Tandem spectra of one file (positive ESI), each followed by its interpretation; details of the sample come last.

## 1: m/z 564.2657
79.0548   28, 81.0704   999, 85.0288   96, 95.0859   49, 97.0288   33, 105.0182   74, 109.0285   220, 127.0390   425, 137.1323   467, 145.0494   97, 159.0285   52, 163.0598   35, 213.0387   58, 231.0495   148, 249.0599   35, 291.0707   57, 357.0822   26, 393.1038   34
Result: C25H42NO13+; most likely C25H38O13 as [M+NH4]+. No structure assigned. Estimated probability 0.99. Retention time: 6.6 min.
Assigned peaks: 81.0704: C6H9+; 85.0288: C4H5O2+; 95.0859: C7H11+; 105.0182: C3H5O4+; 109.0285: C6H5O2+; 127.0390: C6H7O3+; 137.1323: C10H17+; 145.0494: C6H9O4+; 159.0285: C6H7O5+; 213.0387: C9H9O6+; 231.0495: C9H11O7+; 291.0707: C11H15O9+

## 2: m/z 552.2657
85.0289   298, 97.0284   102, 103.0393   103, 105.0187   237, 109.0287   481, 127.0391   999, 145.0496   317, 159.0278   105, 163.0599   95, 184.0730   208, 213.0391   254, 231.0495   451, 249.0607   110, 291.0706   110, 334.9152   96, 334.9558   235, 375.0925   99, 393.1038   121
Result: C24H42NO13+; most likely C24H38O13 as [M+NH4]+. No structure assigned. Estimated probability 0.91. Retention time: 6.8 min.
Assigned peaks: 85.0289: C4H5O2+; 97.0284: C5H5O2+; 103.0393: C4H7O3+; 105.0187: C3H5O4+; 109.0287: C6H5O2+; 127.0391: C6H7O3+; 145.0496: C6H9O4+; 163.0599: C6H11O5+; 184.0730: C9H12O4+•; 213.0391: C9H9O6+; 231.0495: C9H11O7+; 249.0607: C9H13O8+; 291.0706: C11H15O9+; 393.1038: C15H21O12+ (loss of C9H21NO)

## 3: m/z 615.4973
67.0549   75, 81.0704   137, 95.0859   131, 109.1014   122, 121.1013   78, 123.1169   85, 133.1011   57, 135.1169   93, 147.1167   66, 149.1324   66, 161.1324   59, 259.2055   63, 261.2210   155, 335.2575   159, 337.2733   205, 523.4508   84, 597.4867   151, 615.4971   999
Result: The ion is C39H67O5+. Estimated probability 1.00. Retention time: 7.4 min.
Assigned peaks: 67.0549: C5H7+; 81.0704: C6H9+; 95.0859: C7H11+; 109.1014: C8H13+; 121.1013: C9H13+; 123.1169: C9H15+; 133.1011: C10H13+; 135.1169: C10H15+; 147.1167: C11H15+; 149.1324: C11H17+; 161.1324: C12H17+; 259.2055: C18H27O+; 261.2210: C18H29O+; 335.2575: C21H35O3+; 337.2733: C21H37O3+; 523.4508: C36H59O2+ (loss of C3H8O3); 597.4867: C39H65O4+ (loss of H2O); 615.4971: precursor

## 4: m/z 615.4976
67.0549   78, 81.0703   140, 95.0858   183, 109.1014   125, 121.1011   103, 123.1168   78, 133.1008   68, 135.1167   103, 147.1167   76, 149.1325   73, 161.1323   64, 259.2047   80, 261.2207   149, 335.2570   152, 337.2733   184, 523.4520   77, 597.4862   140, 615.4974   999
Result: The ion is C39H67O5+. Class: Glycerolipids. Estimated probability 0.99. Retention time: 7.9 min.
Assigned peaks: 67.0549: C5H7+; 81.0703: C6H9+; 95.0858: C7H11+; 109.1014: C8H13+; 121.1011: C9H13+; 123.1168: C9H15+; 133.1008: C10H13+; 135.1167: C10H15+; 147.1167: C11H15+; 149.1325: C11H17+; 161.1323: C12H17+; 259.2047: C18H27O+; 261.2207: C18H29O+; 335.2570: C21H35O3+; 337.2733: C21H37O3+; 523.4520: C36H59O2+ (loss of C3H8O3); 597.4862: C39H65O4+ (loss of H2O); 615.4974: precursor

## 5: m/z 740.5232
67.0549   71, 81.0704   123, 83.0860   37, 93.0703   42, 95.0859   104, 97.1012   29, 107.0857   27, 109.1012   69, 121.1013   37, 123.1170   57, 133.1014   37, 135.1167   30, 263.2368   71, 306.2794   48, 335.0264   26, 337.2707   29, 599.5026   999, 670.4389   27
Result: [M+H]+ of PE 36:4, C41H74NO8P (rule-based lipid annotation). Sum composition; the individual chains are not resolved. Retention time: 8.5 min.
Assigned peaks: 67.0549: C5H7+; 81.0704: C6H9+; 93.0703: C7H9+; 95.0859: C7H11+; 109.1012: C8H13+; 123.1170: C9H15+; 263.2368: C18H31O+; 306.2794: C20H36NO+; 599.5026: C39H67O4+ (loss of C2H8NO4P)

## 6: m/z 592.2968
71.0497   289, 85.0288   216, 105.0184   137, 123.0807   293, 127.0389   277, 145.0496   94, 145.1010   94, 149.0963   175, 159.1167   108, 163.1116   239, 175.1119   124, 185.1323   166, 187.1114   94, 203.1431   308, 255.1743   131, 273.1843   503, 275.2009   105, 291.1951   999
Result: C27H46NO13+; most likely C27H42O13 as [M+NH4]+. No structure assigned. Estimated probability 0.98. Retention time: 5.6 min.
Assigned peaks: 71.0497: C4H7O+; 85.0288: C4H5O2+; 105.0184: C3H5O4+; 123.0807: C8H11O+; 127.0389: C6H7O3+; 145.0496: C6H9O4+; 145.1010: C11H13+; 149.0963: C10H13O+; 159.1167: C12H15+; 163.1116: C11H15O+; 175.1119: C12H15O+; 185.1323: C14H17+; 187.1114: C13H15O+; 203.1431: C14H19O+; 255.1743: C18H23O+; 273.1843: C18H25O2+; 275.2009: C18H27O2+; 291.1951: C18H27O3+

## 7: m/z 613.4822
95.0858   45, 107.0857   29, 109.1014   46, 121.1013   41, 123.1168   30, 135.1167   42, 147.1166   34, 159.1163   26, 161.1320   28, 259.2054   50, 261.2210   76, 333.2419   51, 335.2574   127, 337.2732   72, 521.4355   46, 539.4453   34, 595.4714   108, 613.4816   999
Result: C39H65O5+; most likely C39H64O5 as [M+H]+. No structure assigned. Class: Glycerolipids. Estimated probability 0.96. Retention time: 7.5 min.
Assigned peaks: 95.0858: C7H11+; 107.0857: C8H11+; 109.1014: C8H13+; 121.1013: C9H13+; 123.1168: C9H15+; 135.1167: C10H15+; 147.1166: C11H15+; 159.1163: C12H15+; 161.1320: C12H17+; 259.2054: C18H27O+; 261.2210: C18H29O+; 333.2419: C21H33O3+; 335.2574: C21H35O3+; 337.2732: C21H37O3+; 521.4355: C36H57O2+ (loss of C3H8O3); 539.4453: C36H59O3+ (loss of C3H6O2); 595.4714: C39H63O4+ (loss of H2O); 613.4816: precursor

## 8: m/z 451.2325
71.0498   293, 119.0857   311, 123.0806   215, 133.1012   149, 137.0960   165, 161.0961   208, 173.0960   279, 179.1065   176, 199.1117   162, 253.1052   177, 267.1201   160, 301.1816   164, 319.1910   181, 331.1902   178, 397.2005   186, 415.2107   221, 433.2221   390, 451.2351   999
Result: The ion is C24H35O8+. Estimated probability 0.99. Retention time: 5.5 min.
Assigned peaks: 71.0498: C4H7O+; 119.0857: C9H11+; 123.0806: C8H11O+; 133.1012: C10H13+; 137.0960: C9H13O+; 161.0961: C11H13O+; 173.0960: C12H13O+; 179.1065: C11H15O2+; 199.1117: C14H15O+; 301.1816: C19H25O3+ (loss of C5H10O5); 319.1910: C19H27O4+ (loss of C5H8O4); 331.1902: C20H27O4+ (loss of C4H8O4); 397.2005: C24H29O5+ (loss of 3 H2O); 415.2107: C24H31O6+ (loss of 2 H2O); 433.2221: C24H33O7+ (loss of H2O); 451.2351: precursor

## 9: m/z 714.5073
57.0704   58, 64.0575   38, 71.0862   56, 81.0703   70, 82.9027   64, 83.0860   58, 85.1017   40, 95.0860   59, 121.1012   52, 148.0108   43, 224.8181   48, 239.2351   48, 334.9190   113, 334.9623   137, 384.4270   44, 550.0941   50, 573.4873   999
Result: phosphatidylethanolamine; PE 34:3; C39H72NO8P; [M+H]+. Retention time: 6.7 min.
Assigned peaks: 57.0704: C4H9+; 71.0862: C5H11+; 81.0703: C6H9+; 83.0860: C6H11+; 95.0860: C7H11+; 121.1012: C9H13+; 573.4873: C37H65O4+ (loss of C2H8NO4P)

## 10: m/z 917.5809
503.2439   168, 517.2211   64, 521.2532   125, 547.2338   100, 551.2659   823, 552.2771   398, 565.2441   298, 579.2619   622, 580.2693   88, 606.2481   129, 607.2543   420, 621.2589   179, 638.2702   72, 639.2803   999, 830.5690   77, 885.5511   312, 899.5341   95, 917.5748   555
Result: Unassigned. Retention time: 8.3 min.

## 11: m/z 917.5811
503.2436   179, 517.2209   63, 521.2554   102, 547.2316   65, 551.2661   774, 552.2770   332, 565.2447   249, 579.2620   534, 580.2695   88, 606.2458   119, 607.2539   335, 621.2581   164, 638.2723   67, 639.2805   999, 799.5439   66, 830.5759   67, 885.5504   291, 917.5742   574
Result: Unassigned. Retention time: 8.2 min.

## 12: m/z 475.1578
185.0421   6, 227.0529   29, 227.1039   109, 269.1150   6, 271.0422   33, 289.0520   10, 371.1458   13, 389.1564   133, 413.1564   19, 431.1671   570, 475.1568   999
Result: C22H28NaO10+; most likely C22H28O10 as [M+Na]+. No structure assigned. Estimated probability 0.97. Retention time: 5.6 min.
Assigned peaks: 227.0529: C8H12NaO6+; 227.1039: C13H16NaO2+; 271.0422: C9H12NaO8+; 389.1564: C19H26NaO7+ (loss of C3H2O3); 431.1671: C21H28NaO8+ (loss of CO2); 475.1568: precursor

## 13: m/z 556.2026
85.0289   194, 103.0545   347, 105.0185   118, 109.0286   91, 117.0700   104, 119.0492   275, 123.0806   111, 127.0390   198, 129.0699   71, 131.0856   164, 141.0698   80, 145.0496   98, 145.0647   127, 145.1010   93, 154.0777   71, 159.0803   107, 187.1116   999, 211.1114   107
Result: C25H34NO13+; most likely C25H30O13 as [M+NH4]+. No structure assigned. Estimated probability 0.98. Retention time: 5.9 min.
Assigned peaks: 85.0289: C4H5O2+; 103.0545: C8H7+; 105.0185: C3H5O4+; 109.0286: C6H5O2+; 117.0700: C9H9+; 119.0492: C8H7O+; 123.0806: C8H11O+; 127.0390: C6H7O3+; 129.0699: C10H9+; 131.0856: C10H11+; 141.0698: C11H9+; 145.0496: C6H9O4+; 145.0647: C10H9O+; 145.1010: C11H13+; 159.0803: C11H11O+; 187.1116: C13H15O+; 211.1114: C15H15O+

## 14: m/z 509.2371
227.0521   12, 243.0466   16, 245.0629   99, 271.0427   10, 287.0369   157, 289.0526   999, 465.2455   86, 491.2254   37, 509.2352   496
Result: C24H38NaO10+; most likely C24H38O10 as [M+Na]+. No structure assigned. Estimated probability 0.99. Retention time: 5.8 min.
Assigned peaks: 245.0629: C8H14NaO7+; 287.0369: C9H12NaO9+; 289.0526: C9H14NaO9+; 465.2455: C23H38NaO8+ (loss of CO2); 509.2352: precursor

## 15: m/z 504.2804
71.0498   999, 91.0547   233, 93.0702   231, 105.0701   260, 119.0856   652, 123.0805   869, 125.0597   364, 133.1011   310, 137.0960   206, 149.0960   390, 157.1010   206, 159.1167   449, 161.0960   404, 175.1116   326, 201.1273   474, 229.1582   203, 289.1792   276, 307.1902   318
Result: C24H42NO10+; most likely C24H38O10 as [M+NH4]+. No structure assigned. Estimated probability 0.90. Retention time: 5.5 min.
Assigned peaks: 71.0498: C4H7O+; 91.0547: C7H7+; 93.0702: C7H9+; 105.0701: C8H9+; 119.0856: C9H11+; 123.0805: C8H11O+; 125.0597: C7H9O2+; 133.1011: C10H13+; 137.0960: C9H13O+; 149.0960: C10H13O+; 157.1010: C12H13+; 159.1167: C12H15+; 161.0960: C11H13O+; 175.1116: C12H15O+; 201.1273: C14H17O+; 229.1582: C16H21O+; 307.1902: C18H27O4+ (loss of C6H15NO6)

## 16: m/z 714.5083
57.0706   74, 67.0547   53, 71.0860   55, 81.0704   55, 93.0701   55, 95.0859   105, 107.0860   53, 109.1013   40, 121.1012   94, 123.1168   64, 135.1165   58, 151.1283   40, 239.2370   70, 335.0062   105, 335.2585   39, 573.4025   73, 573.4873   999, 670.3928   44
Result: PE 34:3, C39H72NO8P, [M+H]+; phosphatidylethanolamine by its class-specific fragments. Retention time: 8.5 min.
Assigned peaks: 57.0706: C4H9+; 67.0547: C5H7+; 71.0860: C5H11+; 81.0704: C6H9+; 93.0701: C7H9+; 95.0859: C7H11+; 107.0860: C8H11+; 121.1012: C9H13+; 123.1168: C9H15+; 135.1165: C10H15+; 239.2370: C16H31O+; 573.4873: C37H65O4+ (loss of C2H8NO4P)

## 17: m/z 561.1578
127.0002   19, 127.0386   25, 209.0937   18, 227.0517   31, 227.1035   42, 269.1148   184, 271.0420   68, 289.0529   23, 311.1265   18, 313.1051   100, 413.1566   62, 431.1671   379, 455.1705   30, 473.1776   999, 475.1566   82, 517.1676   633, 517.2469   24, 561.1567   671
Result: C25H30NaO13+; most likely C25H30O13 as [M+Na]+. No structure assigned. Estimated probability 0.99. Retention time: 5.9 min.
Assigned peaks: 227.1035: C13H16NaO2+; 269.1148: C15H18NaO3+; 271.0420: C9H12NaO8+; 313.1051: C16H18NaO5+; 413.1566: C21H26NaO7+ (loss of C4H4O6); 431.1671: C21H28NaO8+ (loss of C4H2O5); 473.1776: C23H30NaO9+ (loss of C2O4); 475.1566: C22H28NaO10+ (loss of C3H2O3); 517.1676: C24H30NaO11+ (loss of CO2); 561.1567: precursor

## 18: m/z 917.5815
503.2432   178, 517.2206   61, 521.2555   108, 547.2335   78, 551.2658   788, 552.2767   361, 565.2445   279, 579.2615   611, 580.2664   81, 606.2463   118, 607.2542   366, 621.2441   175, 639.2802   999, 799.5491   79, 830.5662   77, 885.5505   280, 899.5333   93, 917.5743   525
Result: Unknown. Retention time: 8.0 min.

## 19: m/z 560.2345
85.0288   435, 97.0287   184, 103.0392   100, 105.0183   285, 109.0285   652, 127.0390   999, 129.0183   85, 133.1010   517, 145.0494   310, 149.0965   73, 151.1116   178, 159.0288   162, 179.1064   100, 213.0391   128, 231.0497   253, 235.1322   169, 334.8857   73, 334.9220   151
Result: C25H38NO13+; most likely C25H34O13 as [M+NH4]+. No structure assigned. Estimated probability 0.94. Retention time: 6.3 min.
Assigned peaks: 85.0288: C4H5O2+; 97.0287: C5H5O2+; 103.0392: C4H7O3+; 105.0183: C3H5O4+; 109.0285: C6H5O2+; 127.0390: C6H7O3+; 129.0183: C5H5O4+; 133.1010: C10H13+; 145.0494: C6H9O4+; 149.0965: C10H13O+; 151.1116: C10H15O+; 159.0288: C6H7O5+; 179.1064: C11H15O2+; 213.0391: C9H9O6+; 231.0497: C9H11O7+; 235.1322: C14H19O3+

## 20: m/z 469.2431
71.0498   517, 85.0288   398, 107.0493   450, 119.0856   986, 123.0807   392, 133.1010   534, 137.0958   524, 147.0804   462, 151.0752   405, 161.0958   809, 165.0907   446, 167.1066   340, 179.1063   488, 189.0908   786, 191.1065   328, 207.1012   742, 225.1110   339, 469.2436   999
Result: Ion formula probably C24H37O9+. Estimated probability 0.81. Retention time: 5.5 min.
Assigned peaks: 71.0498: C4H7O+; 85.0288: C4H5O2+; 107.0493: C7H7O+; 119.0856: C9H11+; 123.0807: C8H11O+; 133.1010: C10H13+; 137.0958: C9H13O+; 147.0804: C10H11O+; 151.0752: C9H11O2+; 161.0958: C11H13O+; 165.0907: C10H13O2+; 167.1066: C10H15O2+; 179.1063: C11H15O2+; 189.0908: C12H13O2+; 191.1065: C12H15O2+; 207.1012: C12H15O3+; 469.2436: precursor

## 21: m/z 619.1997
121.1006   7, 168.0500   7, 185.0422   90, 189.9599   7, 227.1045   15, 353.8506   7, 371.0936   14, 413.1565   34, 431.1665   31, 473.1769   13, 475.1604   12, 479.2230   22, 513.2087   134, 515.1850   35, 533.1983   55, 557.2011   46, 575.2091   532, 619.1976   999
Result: C28H36NaO14+; most likely C28H36O14 as [M+Na]+. No structure assigned. Estimated probability 0.93. Retention time: 5.9 min.
Assigned peaks: 185.0422: C6H10NaO5+; 413.1565: C21H26NaO7+; 431.1665: C21H28NaO8+ (loss of C7H8O6); 513.2087: C26H34NaO9+ (loss of C2H2O5); 533.1983: C25H34NaO11+ (loss of C3H2O3); 557.2011: C27H34NaO11+ (loss of CH2O3); 575.2091: C27H36NaO12+ (loss of CO2); 619.1976: precursor

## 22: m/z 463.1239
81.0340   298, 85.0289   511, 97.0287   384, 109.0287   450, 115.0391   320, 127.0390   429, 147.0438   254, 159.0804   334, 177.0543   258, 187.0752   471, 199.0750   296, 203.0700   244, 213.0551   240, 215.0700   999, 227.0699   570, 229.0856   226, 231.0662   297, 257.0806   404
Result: The ion is C22H23O11+. Estimated probability 0.98. Retention time: 5.6 min.
Assigned peaks: 81.0340: C5H5O+; 85.0289: C4H5O2+; 97.0287: C5H5O2+; 109.0287: C6H5O2+; 115.0391: C5H7O3+; 127.0390: C6H7O3+; 147.0438: C9H7O2+; 159.0804: C11H11O+; 177.0543: C10H9O3+; 187.0752: C12H11O2+; 199.0750: C13H11O2+; 203.0700: C12H11O3+; 213.0551: C13H9O3+; 215.0700: C13H11O3+; 227.0699: C14H11O3+; 229.0856: C14H13O3+; 231.0662: C13H11O4+; 257.0806: C15H13O4+

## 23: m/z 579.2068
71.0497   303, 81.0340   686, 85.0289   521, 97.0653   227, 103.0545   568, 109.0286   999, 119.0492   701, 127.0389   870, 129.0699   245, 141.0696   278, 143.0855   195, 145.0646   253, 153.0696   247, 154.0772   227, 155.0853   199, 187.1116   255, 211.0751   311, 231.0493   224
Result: Ion formula probably C28H35O13+. Estimated probability 0.77. Retention time: 5.9 min.
Assigned peaks: 71.0497: C4H7O+; 81.0340: C5H5O+; 85.0289: C4H5O2+; 97.0653: C6H9O+; 103.0545: C8H7+; 109.0286: C6H5O2+; 119.0492: C8H7O+; 127.0389: C6H7O3+; 129.0699: C10H9+; 141.0696: C11H9+; 143.0855: C11H11+; 145.0646: C10H9O+; 153.0696: C12H9+; 154.0772: C12H10+•; 155.0853: C12H11+; 187.1116: C13H15O+; 211.0751: C14H11O2+; 231.0493: C9H11O7+

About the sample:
Source: Leucanthemum
Acquired on: Orbitrap Fusion
Study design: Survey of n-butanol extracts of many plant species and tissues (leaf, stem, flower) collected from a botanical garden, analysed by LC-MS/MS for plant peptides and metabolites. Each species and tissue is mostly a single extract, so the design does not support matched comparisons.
Material: leaf
Setting: botanical garden, adult live plants
Study: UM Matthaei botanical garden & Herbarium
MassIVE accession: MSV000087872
